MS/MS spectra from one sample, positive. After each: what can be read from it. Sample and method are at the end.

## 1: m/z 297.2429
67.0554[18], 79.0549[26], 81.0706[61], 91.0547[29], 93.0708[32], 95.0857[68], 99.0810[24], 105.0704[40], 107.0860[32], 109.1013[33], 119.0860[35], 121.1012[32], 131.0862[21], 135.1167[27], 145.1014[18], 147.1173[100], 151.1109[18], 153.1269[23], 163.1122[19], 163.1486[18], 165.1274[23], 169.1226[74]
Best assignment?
Composition C18H33O3+; not identified further. May be an in-source fragment. tR 6.9 min.
Peak assignments: 67.0554 C5H7+; 79.0549 C6H7+; 81.0706 C6H9+; 91.0547 C7H7+; 93.0708 C7H9+; 95.0857 C7H11+; 99.0810 C6H11O+; 105.0704 C8H9+; 107.0860 C8H11+; 109.1013 C8H13+; 119.0860 C9H11+; 121.1012 C9H13+; 131.0862 C10H11+; 135.1167 C10H15+; 145.1014 C11H13+; 147.1173 C11H15+; 153.1269 C10H17O+; 163.1122 C11H15O+; 163.1486 C12H19+; 165.1274 C11H17O+; 169.1226 C10H17O2+

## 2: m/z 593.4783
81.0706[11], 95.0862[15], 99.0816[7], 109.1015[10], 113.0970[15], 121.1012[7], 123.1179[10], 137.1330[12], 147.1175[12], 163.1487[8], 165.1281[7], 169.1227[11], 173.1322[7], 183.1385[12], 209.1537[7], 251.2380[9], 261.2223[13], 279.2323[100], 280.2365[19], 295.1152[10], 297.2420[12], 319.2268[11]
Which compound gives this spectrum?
Composition C36H65O6+; not identified further. Class: Fatty Acyls. tR 7.0 min.
Peak assignments: 81.0706 C6H9+; 95.0862 C7H11+; 99.0816 C6H11O+; 109.1015 C8H13+; 113.0970 C7H13O+; 121.1012 C9H13+; 123.1179 C9H15+; 137.1330 C10H17+; 147.1175 C11H15+; 163.1487 C12H19+; 165.1281 C11H17O+; 169.1227 C10H17O2+; 173.1322 C13H17+; 183.1385 C11H19O2+; 209.1537 C13H21O2+; 251.2380 C17H31O+; 261.2223 C18H29O+; 279.2323 C18H31O2+; 319.2268 C20H31O3+

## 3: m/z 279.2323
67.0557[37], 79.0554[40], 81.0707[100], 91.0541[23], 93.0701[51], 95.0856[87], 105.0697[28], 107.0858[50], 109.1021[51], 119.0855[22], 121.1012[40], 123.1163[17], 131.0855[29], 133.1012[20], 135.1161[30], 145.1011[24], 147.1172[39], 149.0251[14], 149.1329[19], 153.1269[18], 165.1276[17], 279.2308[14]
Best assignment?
Composition C18H31O2+; not identified further. Class: Fatty Acyls. May be an in-source fragment. tR 7.0 min.
Peak assignments: 79.0554 C6H7+; 81.0707 C6H9+; 91.0541 C7H7+; 93.0701 C7H9+; 95.0856 C7H11+; 105.0697 C8H9+; 107.0858 C8H11+; 109.1021 C8H13+; 119.0855 C9H11+; 121.1012 C9H13+; 123.1163 C9H15+; 131.0855 C10H11+; 133.1012 C10H13+; 145.1011 C11H13+; 147.1172 C11H15+; 149.1329 C11H17+; 153.1269 C10H17O+; 165.1276 C11H17O+; 279.2308 C18H31O2+ precursor

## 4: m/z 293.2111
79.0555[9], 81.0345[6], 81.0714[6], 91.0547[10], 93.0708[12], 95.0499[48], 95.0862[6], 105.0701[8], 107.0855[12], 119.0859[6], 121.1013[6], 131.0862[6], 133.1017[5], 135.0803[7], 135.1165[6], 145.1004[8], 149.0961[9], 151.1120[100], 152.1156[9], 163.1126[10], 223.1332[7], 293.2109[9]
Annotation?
Composition C18H29O3+; not identified further. tR 7.1 min.
Peak assignments: 79.0555 C6H7+; 81.0345 C5H5O+; 91.0547 C7H7+; 93.0708 C7H9+; 95.0499 C6H7O+; 95.0862 C7H11+; 105.0701 C8H9+; 107.0855 C8H11+; 119.0859 C9H11+; 121.1013 C9H13+; 131.0862 C10H11+; 133.1017 C10H13+; 135.0803 C9H11O+; 135.1165 C10H15+; 149.0961 C10H13O+; 151.1120 C10H15O+; 163.1126 C11H15O+; 223.1332 C13H19O3+; 293.2109 C18H29O3+ precursor

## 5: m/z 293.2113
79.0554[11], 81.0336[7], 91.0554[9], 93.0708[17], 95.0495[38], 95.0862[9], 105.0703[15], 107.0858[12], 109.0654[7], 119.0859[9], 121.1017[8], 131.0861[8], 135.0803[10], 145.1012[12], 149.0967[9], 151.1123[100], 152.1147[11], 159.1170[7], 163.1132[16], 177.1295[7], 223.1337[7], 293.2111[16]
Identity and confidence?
Composition C18H29O3+; not identified further. tR 7.1 min.
Peak assignments: 79.0554 C6H7+; 81.0336 C5H5O+; 91.0554 C7H7+; 93.0708 C7H9+; 95.0495 C6H7O+; 95.0862 C7H11+; 105.0703 C8H9+; 107.0858 C8H11+; 109.0654 C7H9O+; 119.0859 C9H11+; 121.1017 C9H13+; 131.0861 C10H11+; 135.0803 C9H11O+; 145.1012 C11H13+; 149.0967 C10H13O+; 151.1123 C10H15O+; 159.1170 C12H15+; 163.1132 C11H15O+; 223.1337 C13H19O3+; 293.2111 C18H29O3+ precursor

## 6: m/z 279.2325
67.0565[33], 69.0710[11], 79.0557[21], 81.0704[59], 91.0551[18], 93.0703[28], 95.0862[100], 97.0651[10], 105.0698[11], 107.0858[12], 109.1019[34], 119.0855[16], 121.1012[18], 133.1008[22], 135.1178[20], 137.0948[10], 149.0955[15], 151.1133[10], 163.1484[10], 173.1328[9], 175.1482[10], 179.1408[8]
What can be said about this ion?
Composition C18H31O2+; not identified further. Class: Fatty Acyls. tR 7.4 min.
Peak assignments: 69.0710 C5H9+; 81.0704 C6H9+; 91.0551 C7H7+; 93.0703 C7H9+; 95.0862 C7H11+; 97.0651 C6H9O+; 105.0698 C8H9+; 107.0858 C8H11+; 109.1019 C8H13+; 119.0855 C9H11+; 121.1012 C9H13+; 133.1008 C10H13+; 135.1178 C10H15+; 163.1484 C12H19+; 175.1482 C13H19+

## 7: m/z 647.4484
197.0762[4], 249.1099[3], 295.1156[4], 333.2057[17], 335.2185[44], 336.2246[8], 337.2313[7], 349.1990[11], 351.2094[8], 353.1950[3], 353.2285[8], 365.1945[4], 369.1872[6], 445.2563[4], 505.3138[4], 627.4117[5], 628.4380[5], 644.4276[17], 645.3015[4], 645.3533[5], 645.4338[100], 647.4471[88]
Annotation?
Not annotated. tR 7.5 min.

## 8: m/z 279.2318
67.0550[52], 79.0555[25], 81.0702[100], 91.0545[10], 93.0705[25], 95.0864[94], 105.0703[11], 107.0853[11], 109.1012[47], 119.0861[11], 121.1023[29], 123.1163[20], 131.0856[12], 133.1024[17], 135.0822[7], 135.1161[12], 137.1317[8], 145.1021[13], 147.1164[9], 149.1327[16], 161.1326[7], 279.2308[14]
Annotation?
Composition C18H31O2+; not identified further. Class: Fatty Acyls. tR 7.5 min.
Peak assignments: 67.0550 C5H7+; 79.0555 C6H7+; 81.0702 C6H9+; 91.0545 C7H7+; 93.0705 C7H9+; 95.0864 C7H11+; 105.0703 C8H9+; 107.0853 C8H11+; 109.1012 C8H13+; 119.0861 C9H11+; 121.1023 C9H13+; 123.1163 C9H15+; 131.0856 C10H11+; 133.1024 C10H13+; 145.1021 C11H13+; 147.1164 C11H15+; 149.1327 C11H17+; 161.1326 C12H17+; 279.2308 C18H31O2+ precursor

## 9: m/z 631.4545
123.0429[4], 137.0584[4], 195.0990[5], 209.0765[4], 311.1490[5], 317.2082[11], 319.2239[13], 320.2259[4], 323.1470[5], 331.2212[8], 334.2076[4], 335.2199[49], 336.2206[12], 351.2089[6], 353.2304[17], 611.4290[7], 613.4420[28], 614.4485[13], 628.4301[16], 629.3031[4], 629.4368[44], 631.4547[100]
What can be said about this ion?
No confident match or formula. tR 7.6 min.

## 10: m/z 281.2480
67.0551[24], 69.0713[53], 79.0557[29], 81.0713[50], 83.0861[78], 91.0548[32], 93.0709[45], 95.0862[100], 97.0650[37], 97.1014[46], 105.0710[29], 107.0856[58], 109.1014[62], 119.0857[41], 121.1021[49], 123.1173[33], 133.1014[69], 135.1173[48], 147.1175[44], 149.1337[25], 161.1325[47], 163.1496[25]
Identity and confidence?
Composition C18H33O2+; not identified further. Class: Fatty Acyls. tR 7.9 min.
Peak assignments: 67.0551 C5H7+; 83.0861 C6H11+; 91.0548 C7H7+; 93.0709 C7H9+; 95.0862 C7H11+; 97.0650 C6H9O+; 97.1014 C7H13+; 105.0710 C8H9+; 107.0856 C8H11+; 109.1014 C8H13+; 119.0857 C9H11+; 121.1021 C9H13+; 123.1173 C9H15+; 133.1014 C10H13+; 135.1173 C10H15+; 147.1175 C11H15+; 149.1337 C11H17+

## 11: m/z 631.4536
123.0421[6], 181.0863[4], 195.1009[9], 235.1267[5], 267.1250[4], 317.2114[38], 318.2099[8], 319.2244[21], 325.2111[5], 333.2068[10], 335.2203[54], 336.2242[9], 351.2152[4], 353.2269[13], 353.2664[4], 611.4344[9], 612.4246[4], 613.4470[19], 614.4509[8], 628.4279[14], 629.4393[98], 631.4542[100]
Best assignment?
No annotation. tR 8.0 min.

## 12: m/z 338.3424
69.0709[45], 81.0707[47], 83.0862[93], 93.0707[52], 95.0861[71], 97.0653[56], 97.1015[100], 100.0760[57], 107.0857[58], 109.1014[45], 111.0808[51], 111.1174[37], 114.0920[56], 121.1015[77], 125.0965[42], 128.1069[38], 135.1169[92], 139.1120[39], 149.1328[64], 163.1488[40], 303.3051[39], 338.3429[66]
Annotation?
Composition C22H44NO+; not identified further. Class: Fatty Acyls. tR 9.1 min.
Peak assignments: 69.0709 C5H9+; 81.0707 C6H9+; 83.0862 C6H11+; 93.0707 C7H9+; 95.0861 C7H11+; 97.0653 C6H9O+; 97.1015 C7H13+; 100.0760 C5H10NO+; 107.0857 C8H11+; 109.1014 C8H13+; 111.0808 C7H11O+; 111.1174 C8H15+; 114.0920 C6H12NO+; 121.1015 C9H13+; 125.0965 C8H13O+; 128.1069 C7H14NO+; 135.1169 C10H15+; 139.1120 C9H15O+; 149.1328 C11H17+; 163.1488 C12H19+; 303.3051 C22H39+; 338.3429 C22H44NO+ precursor

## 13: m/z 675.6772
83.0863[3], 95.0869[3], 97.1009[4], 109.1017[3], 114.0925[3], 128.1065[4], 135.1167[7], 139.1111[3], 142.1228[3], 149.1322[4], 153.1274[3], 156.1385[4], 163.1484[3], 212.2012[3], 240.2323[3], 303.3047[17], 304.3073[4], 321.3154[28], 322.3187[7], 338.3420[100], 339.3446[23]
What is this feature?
Composition C44H87N2O2+; not identified further. Class: Fatty Acyls. tR 9.1 min.
Peak assignments: 97.1009 C7H13+; 135.1167 C10H15+; 149.1322 C11H17+; 303.3047 C22H39+; 321.3154 C22H41O+; 338.3420 C22H44NO+

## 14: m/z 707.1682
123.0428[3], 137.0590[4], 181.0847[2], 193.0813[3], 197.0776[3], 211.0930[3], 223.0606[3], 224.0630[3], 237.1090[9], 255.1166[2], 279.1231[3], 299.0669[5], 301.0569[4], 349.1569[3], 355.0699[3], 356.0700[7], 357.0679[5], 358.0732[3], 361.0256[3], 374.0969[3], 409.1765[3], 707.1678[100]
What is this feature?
No annotation. tR 9.4 min.

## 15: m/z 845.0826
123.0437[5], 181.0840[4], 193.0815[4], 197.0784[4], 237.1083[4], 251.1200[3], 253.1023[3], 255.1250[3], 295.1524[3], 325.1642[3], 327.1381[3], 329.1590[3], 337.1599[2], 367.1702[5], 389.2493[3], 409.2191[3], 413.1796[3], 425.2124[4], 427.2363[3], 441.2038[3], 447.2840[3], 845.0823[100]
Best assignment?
Unknown. tR 9.7 min.

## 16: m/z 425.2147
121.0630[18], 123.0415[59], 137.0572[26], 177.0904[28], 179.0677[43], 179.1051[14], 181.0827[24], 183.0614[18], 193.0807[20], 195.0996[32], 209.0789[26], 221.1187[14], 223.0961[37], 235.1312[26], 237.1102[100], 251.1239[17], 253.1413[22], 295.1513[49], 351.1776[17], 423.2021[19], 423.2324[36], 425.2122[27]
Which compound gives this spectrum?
Likely formula C20H34O8 ([M+Na]+, ion C20H34NaO8+). tR 10.2 min.
Peak assignments: 121.0630 C6H10NaO+; 123.0415 C5H8NaO2+; 137.0572 C6H10NaO2+; 179.0677 C8H12NaO3+; 179.1051 C9H16NaO2+; 195.0996 C9H16NaO3+; 209.0789 C9H14NaO4+; 221.1187 C13H17O3+; 235.1312 C12H20NaO3+; 237.1102 C11H18NaO4+; 253.1413 C12H22NaO4+; 425.2122 C20H34NaO8+ precursor

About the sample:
Organism listed for the study: Rhinoceros
Acquired on: maXis
Preparation in this study: Serum extracted with methanol; C18 reversed-phase UHPLC on Bruker maXis Q-TOF, positive mode LC-MS/MS.
Dataset: SD Zoo - Rhino serum - 2020
Repository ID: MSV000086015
